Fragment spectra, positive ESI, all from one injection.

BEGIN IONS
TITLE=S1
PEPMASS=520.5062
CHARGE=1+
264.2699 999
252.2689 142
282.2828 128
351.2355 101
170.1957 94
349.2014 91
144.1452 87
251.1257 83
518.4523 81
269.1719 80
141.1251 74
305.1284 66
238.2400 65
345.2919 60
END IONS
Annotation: ceramide; Cer 18:1;O2/16:0; C34H67NO3; [M+H-H2O]+. Double-bond positions are not determined. tR 12.5 min.
Peaks:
- 264.2699 = C18H34N+
- 252.2689 = C17H34N+

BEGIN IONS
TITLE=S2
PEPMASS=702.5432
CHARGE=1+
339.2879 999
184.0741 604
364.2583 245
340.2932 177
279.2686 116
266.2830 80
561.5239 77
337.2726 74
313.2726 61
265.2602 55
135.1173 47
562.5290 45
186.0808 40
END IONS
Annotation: Ion formula C39H77NO7P+; adduct and structure open. Class: Glycerophospholipids. tR 13.2 min.
Peaks:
- 562.5290 = C33H73NO3P+ (C6H4O4 lost)
- 561.5239 = C37H69O3+ (C2H8NO4P lost)
- 364.2583 = C18H39NO4P+
- 339.2879 = C21H39O3+
- 337.2726 = C21H37O3+
- 313.2726 = C19H37O3+
- 279.2686 = C19H35O+
- 266.2830 = C18H36N+
- 135.1173 = C10H15+

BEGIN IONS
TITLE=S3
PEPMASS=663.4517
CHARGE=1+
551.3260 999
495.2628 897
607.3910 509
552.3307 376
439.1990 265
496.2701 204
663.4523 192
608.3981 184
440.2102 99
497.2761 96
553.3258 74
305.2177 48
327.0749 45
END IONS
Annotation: C42H63O4P, seen as [M+H]+. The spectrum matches Tris(2,4-di-tert-butylphenyl)phosphate, CC(C)(C)c1ccc(OP(=O)(Oc2ccc(C(C)(C)C)cc2C(C)(C)C)Oc2ccc(C(C)(C)C)cc2C(C)(C)C)c(C(C)(C)C)c1 (MSI level 2). Class: Organic acids and derivatives > Organic phosphoric acids and derivatives. tR 13.0 min.
Peaks:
- 663.4523 = C42H64O4P+ precursor
- 607.3910 = C38H56O4P+ (C4H8 lost)
- 551.3260 = C34H48O4P+ (C8H16 lost)
- 495.2628 = C30H40O4P+ (C12H24 lost)
- 439.1990 = C26H32O4P+
- 327.0749 = C18H16O4P+

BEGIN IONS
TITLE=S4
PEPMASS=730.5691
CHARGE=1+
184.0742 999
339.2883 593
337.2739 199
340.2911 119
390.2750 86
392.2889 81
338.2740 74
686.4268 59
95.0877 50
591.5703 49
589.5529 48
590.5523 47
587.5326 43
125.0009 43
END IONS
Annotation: Ion formula C41H81NO7P+; adduct and structure open. Class: Glycerophospholipids. tR 13.2 min.
Peaks:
- 591.5703 = C39H75O3+ (C2H6NO4P lost)
- 590.5523 = C38H72NO3+ (C3H9O4P lost)
- 589.5529 = C39H73O3+ (C2H8NO4P lost)
- 392.2889 = C20H43NO4P+
- 339.2883 = C21H39O3+
- 337.2739 = C21H37O3+

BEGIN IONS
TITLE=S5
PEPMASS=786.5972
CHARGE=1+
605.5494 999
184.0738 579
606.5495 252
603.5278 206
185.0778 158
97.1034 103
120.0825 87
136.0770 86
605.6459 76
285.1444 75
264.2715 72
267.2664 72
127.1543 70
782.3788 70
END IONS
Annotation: phosphatidylcholine; PC 36:2; C44H84NO8P; [M+H]+. Sum composition; the individual chains are not resolved. tR 13.5 min.
Peaks:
- 605.5494 = C39H73O4+ (C5H12NO4P lost)
- 285.1444 = C11H26O6P+
- 267.2664 = C18H35O+

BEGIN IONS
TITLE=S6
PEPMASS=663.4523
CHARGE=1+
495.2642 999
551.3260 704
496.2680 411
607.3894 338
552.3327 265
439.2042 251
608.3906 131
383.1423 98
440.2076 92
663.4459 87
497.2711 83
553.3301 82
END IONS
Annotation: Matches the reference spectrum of Tris(2,4-di-tert-butylphenyl)phosphate. Formula C42H63O4P, ion [M+H]+, structure CC(C)(C)c1ccc(OP(=O)(Oc2ccc(C(C)(C)C)cc2C(C)(C)C)Oc2ccc(C(C)(C)C)cc2C(C)(C)C)c(C(C)(C)C)c1. Belongs to Organic acids and derivatives / Organic phosphoric acids and derivatives. tR 13.0 min.
Peaks:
- 663.4459 = C42H64O4P+ precursor
- 607.3894 = C38H56O4P+ (C4H8 lost)
- 551.3260 = C34H48O4P+ (C8H16 lost)
- 495.2642 = C30H40O4P+ (C12H24 lost)
- 439.2042 = C26H32O4P+
- 383.1423 = C22H24O4P+

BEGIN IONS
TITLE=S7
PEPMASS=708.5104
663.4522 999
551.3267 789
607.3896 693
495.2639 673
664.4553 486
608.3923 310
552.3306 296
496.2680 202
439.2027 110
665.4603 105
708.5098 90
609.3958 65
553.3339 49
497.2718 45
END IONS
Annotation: Not annotated. tR 13.1 min.

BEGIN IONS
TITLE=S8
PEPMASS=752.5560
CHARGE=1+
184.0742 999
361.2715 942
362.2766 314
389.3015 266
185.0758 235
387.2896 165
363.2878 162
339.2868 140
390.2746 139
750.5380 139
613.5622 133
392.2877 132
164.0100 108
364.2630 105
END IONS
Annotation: Ion formula C41H80NNaO7P+; adduct and structure open. Class: Glycerophospholipids. Another ion of the same compound would help confirm this. tR 13.2 min.
Peaks:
- 387.2896 = C25H39O3+

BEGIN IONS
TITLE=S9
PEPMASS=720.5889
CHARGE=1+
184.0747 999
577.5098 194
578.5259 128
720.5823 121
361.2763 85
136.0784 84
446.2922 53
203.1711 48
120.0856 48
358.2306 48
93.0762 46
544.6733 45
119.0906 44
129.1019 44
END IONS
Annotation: [M+H]+ of PC O-32:0, C40H82NO7P (rule-based lipid annotation). tR 13.4 min.
Peaks:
- 720.5823 = C40H83NO7P+ precursor
- 578.5259 = C33H73NO4P+ (C7H10O3 lost)
- 184.0747 = C12H10NO+

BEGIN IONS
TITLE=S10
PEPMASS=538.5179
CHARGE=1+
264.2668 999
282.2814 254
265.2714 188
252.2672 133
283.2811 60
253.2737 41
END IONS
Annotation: Head-group and chain ions give ceramide: Cer 18:1;O2/16:0, C34H67NO3, [M+H]+. Double-bond positions are not determined. tR 12.5 min.
Peaks:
- 264.2668 = C18H34N+
- 252.2672 = C17H34N+

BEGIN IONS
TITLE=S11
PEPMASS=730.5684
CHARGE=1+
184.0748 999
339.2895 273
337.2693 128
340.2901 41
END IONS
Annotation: Ion formula C41H81NO7P+; adduct and structure open. Class: Glycerophospholipids. tR 13.3 min.
Peaks:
- 339.2895 = C21H39O3+
- 184.0748 = C12H10NO+

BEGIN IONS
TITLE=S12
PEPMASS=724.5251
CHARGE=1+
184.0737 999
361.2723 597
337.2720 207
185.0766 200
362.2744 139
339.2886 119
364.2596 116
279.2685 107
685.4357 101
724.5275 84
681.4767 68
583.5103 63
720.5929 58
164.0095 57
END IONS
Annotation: Ion formula C39H76NNaO7P+; adduct and structure open. Class: Glycerophospholipids. Another ion of the same compound would help confirm this. tR 13.2 min.
Peaks:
- 724.5275 = C39H76NNaO7P+ precursor
- 681.4767 = C37H71NaO7P+ (C2H5N lost)
- 279.2685 = C19H35O+

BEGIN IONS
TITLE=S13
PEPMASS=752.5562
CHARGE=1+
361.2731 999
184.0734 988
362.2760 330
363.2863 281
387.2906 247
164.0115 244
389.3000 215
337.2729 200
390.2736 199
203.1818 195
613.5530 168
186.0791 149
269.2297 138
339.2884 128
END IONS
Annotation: Ion formula C43H79NO7P+; adduct and structure open. Class: Glycerophospholipids. tR 13.2 min.
Peaks:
- 613.5530 = C41H73O3+ (C2H6NO4P lost)
- 390.2736 = C20H41NO4P+
- 363.2863 = C23H39O3+
- 361.2731 = C23H37O3+
- 339.2884 = C21H39O3+
- 337.2729 = C21H37O3+
- 184.0734 = C5H15NO4P+

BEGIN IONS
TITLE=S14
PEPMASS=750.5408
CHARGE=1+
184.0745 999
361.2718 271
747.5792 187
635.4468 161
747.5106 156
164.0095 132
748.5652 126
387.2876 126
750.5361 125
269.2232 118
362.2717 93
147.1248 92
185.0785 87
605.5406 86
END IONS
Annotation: Tentative composition C43H77NO7P+. Class: Glycerophospholipids. tR 12.9 min.
Peaks:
- 750.5361 = C43H77NO7P+ precursor
- 387.2876 = C25H39O3+
- 361.2718 = C23H37O3+
- 184.0745 = C12H10NO+
- 164.0095 = C4H7NO4P+

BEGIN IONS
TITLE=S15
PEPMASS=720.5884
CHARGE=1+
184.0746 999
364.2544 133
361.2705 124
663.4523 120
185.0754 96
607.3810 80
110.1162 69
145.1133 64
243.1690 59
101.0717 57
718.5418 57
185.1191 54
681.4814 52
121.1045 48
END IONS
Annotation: Level 3: PC O-32:0 | C40H82NO7P | [M+H]+. tR 13.0 min.
Peaks:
- 361.2705 = C23H37O3+
- 184.0746 = C12H10NO+

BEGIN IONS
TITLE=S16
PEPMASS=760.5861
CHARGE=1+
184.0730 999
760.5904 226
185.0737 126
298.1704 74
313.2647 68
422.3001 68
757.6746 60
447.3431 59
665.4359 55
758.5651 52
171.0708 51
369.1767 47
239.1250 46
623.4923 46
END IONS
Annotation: PC 34:1, C42H82NO8P, [M+H]+; phosphatidylcholine by its class-specific fragments. Sum composition; the individual chains are not resolved. tR 12.9 min.
Peaks:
- 760.5904 = C42H83NO8P+ precursor
- 422.3001 = C21H45NO5P+
- 184.0730 = C5H15NO4P+

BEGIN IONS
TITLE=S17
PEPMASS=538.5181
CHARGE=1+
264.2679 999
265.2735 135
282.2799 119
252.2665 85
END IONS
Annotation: Fragments are those of a ceramide. Mass fits Cer 18:1;O2/16:0, C34H67NO3, as [M+H]+. Double-bond positions are not determined. tR 12.5 min.
Peaks:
- 282.2799 = C18H36NO+
- 264.2679 = C18H34N+
- 252.2665 = C17H34N+

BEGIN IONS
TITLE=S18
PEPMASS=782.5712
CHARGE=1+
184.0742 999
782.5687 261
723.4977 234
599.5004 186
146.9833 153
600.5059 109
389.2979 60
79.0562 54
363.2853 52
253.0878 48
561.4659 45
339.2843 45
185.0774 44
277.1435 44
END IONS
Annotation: Ion formula C42H82NNaO8P+; adduct and structure open. Class: Glycerophospholipids. tR 11.9 min.
Peaks:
- 782.5687 = C42H82NNaO8P+ precursor
- 363.2853 = C21H40NaO3+
- 339.2843 = C19H40NaO3+
- 277.1435 = C16H21O4+
- 146.9833 = C4H4O4P+

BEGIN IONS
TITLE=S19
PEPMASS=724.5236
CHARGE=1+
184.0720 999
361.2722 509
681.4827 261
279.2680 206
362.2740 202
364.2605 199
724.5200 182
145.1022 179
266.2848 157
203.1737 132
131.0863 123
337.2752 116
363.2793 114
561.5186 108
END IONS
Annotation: Tentative composition C41H75NO7P+. Class: Glycerophospholipids. tR 12.9 min.
Peaks:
- 724.5200 = C41H75NO7P+ precursor
- 681.4827 = C39H70O7P+ (C2H5N lost)
- 361.2722 = C23H37O3+
- 279.2680 = C19H35O+
- 266.2848 = C18H36N+
- 184.0720 = C5H15NO4P+
- 131.0863 = C10H11+

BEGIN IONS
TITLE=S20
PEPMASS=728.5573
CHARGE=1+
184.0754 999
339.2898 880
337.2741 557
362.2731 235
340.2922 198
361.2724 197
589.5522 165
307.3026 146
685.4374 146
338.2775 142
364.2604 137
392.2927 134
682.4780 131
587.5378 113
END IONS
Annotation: Ion formula C41H79NO7P+; adduct and structure open. Class: Glycerophospholipids. tR 13.2 min.
Peaks:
- 589.5522 = C39H73O3+ (C2H6NO4P lost)
- 587.5378 = C39H71O3+ (C2H8NO4P lost)
- 361.2724 = C23H37O3+
- 339.2898 = C21H39O3+
- 337.2741 = C21H37O3+
- 184.0754 = C12H10NO+

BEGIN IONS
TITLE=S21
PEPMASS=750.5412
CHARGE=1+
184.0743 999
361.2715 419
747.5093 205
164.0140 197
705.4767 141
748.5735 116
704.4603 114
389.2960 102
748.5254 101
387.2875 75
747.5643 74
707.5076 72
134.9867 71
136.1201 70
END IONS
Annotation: Tentative composition C43H77NO7P+. Class: Glycerophospholipids. tR 12.9 min.
Peaks:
- 387.2875 = C25H39O3+
- 361.2715 = C23H37O3+

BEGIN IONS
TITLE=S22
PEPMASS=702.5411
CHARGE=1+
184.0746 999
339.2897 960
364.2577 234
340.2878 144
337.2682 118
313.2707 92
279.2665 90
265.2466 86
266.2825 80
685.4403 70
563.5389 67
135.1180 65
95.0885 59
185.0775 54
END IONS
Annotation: Ion formula C39H77NO7P+; adduct and structure open. Class: Glycerophospholipids. tR 13.2 min.
Peaks:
- 563.5389 = C37H71O3+ (C2H6NO4P lost)
- 364.2577 = C18H39NO4P+
- 339.2897 = C21H39O3+
- 313.2707 = C19H37O3+
- 279.2665 = C19H35O+
- 266.2825 = C18H36N+
- 184.0746 = C12H10NO+

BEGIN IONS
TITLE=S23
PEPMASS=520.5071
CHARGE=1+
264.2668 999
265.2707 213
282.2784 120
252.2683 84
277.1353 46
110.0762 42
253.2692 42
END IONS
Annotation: Level 3: Cer 18:1;O2/16:0 | C34H67NO3 | [M+H-H2O]+. tR 12.6 min.
Peaks:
- 282.2784 = C18H36NO+
- 264.2668 = C18H34N+
- 252.2683 = C17H34N+

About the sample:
Sample origin: Homo sapiens
Acquired on: maXis
Sample: extract: ethyl acetate and methanol; method: Bruker maXis Impact II, C18 reversed-phase LC-MS/MS; clinical group: cystic fibrosis; material: sputum
Dataset: Longitudinal CF Sputum Samples
